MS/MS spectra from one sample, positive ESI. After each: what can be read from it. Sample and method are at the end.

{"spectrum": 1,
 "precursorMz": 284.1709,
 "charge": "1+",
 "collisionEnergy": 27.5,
 "peaks": [[117.0551, 100, "C5H9O3+"], [89.0240, 38, "C3H5O3+"], [89.0604, 33, "C4H9O2+"], [133.0863, 22, "C6H13O3+"], [239.1494, 9, "C10H23O6+ (CH3NO lost)"], [175.0969, 8, "C8H15O4+"], [131.0707, 7, "C6H11O3+"], [267.1444, 6, "C11H23O7+ (NH3 lost)"], [177.1126, 5, "C8H17O4+"], [87.0448, 4, "C4H7O2+"]]}
Assignment: C11H26NO7+; most likely C11H22O7 as [M+NH4]+. No structure assigned. Retention 50 s.
Candidates for C11H22O7 [M+NH4]+, with the chance of each: O=COCCOCCOCCOCCOCCO (in silico), p=21%; something else, p=79%

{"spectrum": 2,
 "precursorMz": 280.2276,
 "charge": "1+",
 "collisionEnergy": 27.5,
 "peaks": [[219.1749, 100, "C15H23O+ (C2H7NO lost)"], [62.0609, 11, "C2H8NO+"]]}
Assignment: C17H30NO2+; most likely C17H29NO2 as [M+H]+. No structure assigned. Retention 52 s.
Candidates for C17H29NO2 [M+H]+, with the chance of each: 2,6-ditert-butyl-4-[(2-hydroxyethylamino)methyl]phenol, CC(C)(C)c1cc(CNCCO)cc(C(C)(C)C)c1O, p=18%; something else, p=82%

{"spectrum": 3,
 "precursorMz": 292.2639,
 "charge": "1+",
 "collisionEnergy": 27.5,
 "peaks": [[219.1748, 100, "C15H23O+ (C4H11N lost)"], [74.0973, 8, "C4H12N+"], [113.0603, 6], [95.0861, 5, "C7H11+"], [105.0341, 4, "C7H5O+"]]}
Assignment: Composition C19H34NO+; not identified further. Retention 56 s.

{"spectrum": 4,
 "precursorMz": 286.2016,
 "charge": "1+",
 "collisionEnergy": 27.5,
 "peaks": [[195.1384, 100, "C12H19O2+ (C3H9NO2 lost)"], [66.0738, 70], [269.1754, 64, "C15H25O4+ (NH3 lost)"], [153.0912, 30, "C9H13O2+"], [97.0073, 23], [251.2011, 18], [157.0498, 16, "C7H9O4+"], [167.1072, 13, "C10H15O2+"], [57.0707, 12, "C4H9+"], [213.1131, 10, "C11H17O4+ (C4H11N lost)"], [80.9486, 10], [193.1597, 9, "C13H21O+ (C2H7NO3 lost)"], [164.9207, 9], [275.7295, 7], [139.1119, 6, "C9H15O+"], [224.8101, 6], [93.9855, 6], [93.8740, 6], [56.9882, 5]]}
Assignment: C15H28NO4+; most likely C15H24O4 as [M+NH4]+. No structure assigned. Retention 71 s.

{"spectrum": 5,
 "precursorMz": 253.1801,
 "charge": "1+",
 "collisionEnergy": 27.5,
 "peaks": [[197.1177, 100, "C11H17O3+ (C4H8 lost)"], [141.0549, 35, "C7H9O3+"], [57.0708, 35, "C4H9+"], [98.9848, 21], [179.1069, 12, "C11H15O2+ (C4H10O lost)"], [253.1803, 10, "C15H25O3+ (precursor)"], [151.1124, 8, "C10H15O+"], [95.0862, 5, "C7H11+"], [80.9486, 5], [159.0421, 5], [97.0077, 5], [71.0500, 4, "C4H7O+"], [82.9456, 4]]}
Assignment: C15H25O3+; most likely C15H24O3 as [M+H]+. No structure assigned. Retention 84 s.

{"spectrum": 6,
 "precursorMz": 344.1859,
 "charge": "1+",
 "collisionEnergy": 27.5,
 "peaks": [[91.0549, 100, "C7H7+"], [149.0235, 46, "C8H5O3+"], [80.9485, 16], [327.0787, 15], [133.0862, 13], [89.0603, 13], [164.0792, 10], [163.0758, 10, "C10H11O2+"], [97.0062, 9], [209.0811, 9, "C11H13O4+"], [82.9455, 9], [164.9210, 9], [155.0161, 5], [105.0340, 5, "C7H5O+"], [90.9772, 5], [298.2194, 5]]}
Assignment: C20H26NO4+; most likely C20H22O4 as [M+NH4]+. No structure assigned. Class: Benzene and substituted derivatives. Retention 98 s.
Candidates for C20H22O4 [M+NH4]+, with the chance of each: 3-O-(1-phenylpropyl) 1-O-propyl benzene-1,3-dicarboxylate, CCCOC(=O)c1cccc(C(=O)OC(CC)c2ccccc2)c1, p=5%; bis(1-phenylpropyl), CCC(OC(=O)C(=O)OC(CC)c1ccccc1)c1ccccc1, p=4%; CCCOC(=O)c1ccccc1C(=O)OC(CC)c1ccccc1 (in silico), p=3%; something else, p=88%

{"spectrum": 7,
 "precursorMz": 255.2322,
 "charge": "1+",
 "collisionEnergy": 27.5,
 "peaks": [[255.2323, 100, "C16H31O2+ (precursor)"], [95.0861, 48, "C7H11+"], [80.9485, 35], [109.1017, 34, "C8H13+"], [81.0706, 29, "C6H9+"], [195.1384, 26], [123.1173, 22, "C9H15+"], [149.1328, 21], [69.0707, 16, "C5H9+"], [97.1018, 14, "C7H13+"], [83.0863, 13, "C6H11+"], [57.0344, 12, "C3H5O+"], [163.1487, 12], [130.1594, 12], [97.0063, 12], [57.0708, 12, "C4H9+"], [165.1641, 11, "C12H21+ (C4H10O2 lost)"], [85.0655, 11, "C5H9O+"], [219.2108, 11, "C16H27+ (2 H2O lost)"], [107.0860, 10, "C8H11+"], [121.1018, 10, "C9H13+"], [128.9540, 10], [135.1170, 10, "C10H15+"], [138.9070, 10], [137.1329, 10, "C10H17+"], [71.0500, 10, "C4H7O+"], [199.1122, 10], [67.0551, 9, "C5H7+"], [71.0862, 8, "C5H11+"], [237.1849, 8], [75.0449, 8, "C3H7O2+"], [93.0705, 7, "C7H9+"], [101.0968, 7, "C6H13O+"], [111.1174, 6, "C8H15+"], [98.9848, 6], [179.1794, 6, "C13H23+ (C3H8O2 lost)"]]}
Assignment: Composition C16H31O2+; not identified further. Retention 114 s.

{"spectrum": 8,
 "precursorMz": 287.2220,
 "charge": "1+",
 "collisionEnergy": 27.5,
 "peaks": [[203.1282, 100, "C10H19O4+ (C6H12 lost)"], [139.1121, 15, "C9H15O+"], [82.9457, 10], [181.0889, 7], [180.0809, 6], [185.1177, 6, "C10H17O3+"], [166.9167, 6], [121.1015, 6, "C9H13+"], [80.9485, 5], [111.1172, 5, "C8H15+"], [97.0077, 4], [245.1749, 4, "C13H25O4+ (C3H6 lost)"], [164.9209, 4]]}
Assignment: C16H31O4+; most likely C16H30O4 as [M+H]+. No structure assigned. Retention 147 s.

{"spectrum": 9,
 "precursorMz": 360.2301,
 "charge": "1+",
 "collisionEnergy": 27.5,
 "peaks": [[287.1411, 100, "C14H24O4P+ (C4H11N lost)"], [259.1100, 32, "C12H20O4P+"], [343.2039, 24, "C18H32O4P+ (NH3 lost)"], [164.9210, 20], [231.0789, 12, "C10H16O4P+"], [97.0061, 11, "CH6O3P+"], [80.9486, 11], [107.9675, 10], [97.0088, 8], [203.0470, 7, "C8H12O4P+"], [175.0158, 7, "C6H8O4P+"], [201.8780, 6], [159.1245, 6], [82.0122, 6], [204.9798, 6], [224.8771, 5], [164.1777, 5], [66.9519, 5], [234.1396, 5], [63.0821, 5], [103.8864, 4]]}
Assignment: Composition C18H35NO4P+; not identified further. This ion alone may not settle the call. Retention 162 s.

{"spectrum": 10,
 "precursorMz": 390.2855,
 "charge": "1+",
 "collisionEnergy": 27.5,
 "peaks": [[257.1753, 100, "C14H25O4+"], [99.0811, 60, "C6H11O+"], [271.1908, 41, "C15H27O4+"], [85.0655, 27, "C5H9O+"], [80.9485, 22], [71.0863, 22, "C5H11+"], [97.0065, 15], [128.9537, 14], [90.9772, 14], [117.0915, 11, "C6H13O2+"], [103.0759, 10, "C5H11O2+"], [59.9128, 8], [342.7576, 8], [106.9167, 8], [368.1358, 8], [199.7869, 8], [97.0091, 8], [57.0706, 7, "C4H9+"], [61.9587, 7], [175.2088, 7]]}
Assignment: C20H40NO6+; most likely C20H36O6 as [M+NH4]+. No structure assigned. Retention 210 s.
Candidates for C20H36O6 [M+NH4]+, with the chance of each: CCCCCC(=O)OCC(COC(=O)CCCC)OC(=O)CCCCC (in silico), p=5%; CCCCCC(=O)OCC(COC(=O)CCCCC)OC(=O)CCCC (in silico), p=5%; something else, p=90%

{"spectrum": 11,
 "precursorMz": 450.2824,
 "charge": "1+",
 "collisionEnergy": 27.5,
 "peaks": [[409.2570, 100, "C21H38NaO6+ (C2H3N lost)"], [271.1909, 67, "C15H27O4+"], [293.1729, 49, "C15H26NaO4+"], [99.0811, 24, "C6H11O+"], [71.0864, 13, "C5H11+"], [97.0076, 6], [117.0917, 5, "C6H13O2+"]]}
Assignment: Composition C23H41NNaO6+; not identified further. This ion alone may not settle the call. Retention 241 s.

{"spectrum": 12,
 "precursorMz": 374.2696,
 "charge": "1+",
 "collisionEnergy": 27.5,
 "peaks": [[301.1805, 100, "C19H25O3+ (C4H11N lost)"], [245.1179, 90, "C15H17O3+"], [177.0915, 49, "C11H13O2+"], [121.0289, 27, "C7H5O2+"], [361.2381, 16], [57.0708, 15, "C4H9+"], [305.1754, 8], [357.2431, 6, "C23H33O3+ (NH3 lost)"]]}
Assignment: Composition C23H36NO3+; not identified further. Retention 245 s.

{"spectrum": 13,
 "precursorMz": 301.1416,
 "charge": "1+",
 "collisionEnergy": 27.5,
 "peaks": [[177.0915, 100, "C11H13O2+"], [121.0289, 98, "C7H5O2+"], [164.9209, 95], [57.0708, 30, "C4H9+"], [125.0965, 26, "C8H13O+"], [245.1177, 21, "C15H17O3+ (CH5NaO lost)"], [301.1416, 12, "C16H22NaO4+ (precursor)"], [232.9083, 8], [107.0860, 5, "C8H11+"], [109.1018, 4, "C8H13+"]]}
Assignment: C16H22NaO4+; most likely C16H22O4 as [M+Na]+. No structure assigned. This ion alone may not settle the call. Retention 246 s.

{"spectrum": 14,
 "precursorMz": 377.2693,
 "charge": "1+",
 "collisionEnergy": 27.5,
 "peaks": [[149.0237, 100, "C8H5O3+"], [209.0815, 18, "C11H13O4+"], [167.0344, 17, "C8H7O4+"], [57.0708, 17, "C4H9+"], [191.0707, 15, "C11H11O3+"], [71.0864, 12, "C5H11+"], [89.0603, 11], [195.1232, 8], [133.0864, 8], [97.0089, 6], [164.9207, 6], [97.0057, 4]]}
Assignment: C23H37O4+; most likely C23H36O4 as [M+H]+. No structure assigned. Retention 309 s.
Candidates for C23H36O4 [M+H]+, with the chance of each: 2-O-dodecyl 1-O-propyl benzene-1,2-dicarboxylate, CCCCCCCCCCCCOC(=O)c1ccccc1C(=O)OCCC, p=11%; CCCCCCCCCCCCOC(=O)c1ccc(C(=O)OCCC)cc1 (in silico), p=5%; something else, p=84%

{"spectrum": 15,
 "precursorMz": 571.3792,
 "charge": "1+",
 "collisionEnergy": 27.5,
 "peaks": [[543.3846, 100, "C37H51O3+ (CO lost)"], [571.3794, 53, "C38H51O4+ (precursor)"], [515.3170, 19, "C34H43O4+ (C4H8 lost)"], [233.1540, 17, "C15H21O2+"], [473.3062, 11, "C32H41O3+ (C6H10O lost)"], [459.2542, 8, "C30H35O4+"]]}
Assignment: Precursor ion composition C38H51O4+; no structure assigned. Retention 326 s.

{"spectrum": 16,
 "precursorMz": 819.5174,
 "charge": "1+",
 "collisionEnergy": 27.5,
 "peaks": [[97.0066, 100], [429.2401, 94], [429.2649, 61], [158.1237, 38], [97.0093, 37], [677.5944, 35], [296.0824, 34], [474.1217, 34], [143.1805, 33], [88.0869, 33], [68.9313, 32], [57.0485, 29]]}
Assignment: Not annotated. Retention 338 s.

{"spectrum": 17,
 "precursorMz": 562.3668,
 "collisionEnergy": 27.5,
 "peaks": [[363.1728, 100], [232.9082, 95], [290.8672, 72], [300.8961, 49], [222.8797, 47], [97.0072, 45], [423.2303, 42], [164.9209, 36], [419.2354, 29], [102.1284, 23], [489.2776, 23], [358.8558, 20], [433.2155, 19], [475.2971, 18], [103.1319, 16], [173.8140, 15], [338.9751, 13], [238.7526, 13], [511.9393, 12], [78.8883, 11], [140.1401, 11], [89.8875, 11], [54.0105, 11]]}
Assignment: No confident match or formula. Retention 364 s.

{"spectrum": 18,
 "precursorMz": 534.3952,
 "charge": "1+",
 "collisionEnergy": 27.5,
 "peaks": [[506.3642, 100, "C33H48NO3+ (C2H4 lost)"], [460.3218, 62, "C31H42NO2+ (C4H10O lost)"], [88.1128, 59, "C5H14N+"], [488.3530, 25, "C33H46NO2+ (C2H6O lost)"], [88.0763, 9, "C4H10NO+"], [97.0081, 9]]}
Assignment: Formula only (level 4): ion C35H52NO3+; adduct uncertain. Retention 446 s.

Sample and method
Species: Homo sapiens
MS platform: Thermo Q Exactive Orbitrap
This injection: time: day 0; material: Adipocyte spheroids; strain: TERT-hWA; extract: hexane phase; treatment: adipogenic differentiation cocktail; method: hexane phase; reversed phase C18; positive mode
Title: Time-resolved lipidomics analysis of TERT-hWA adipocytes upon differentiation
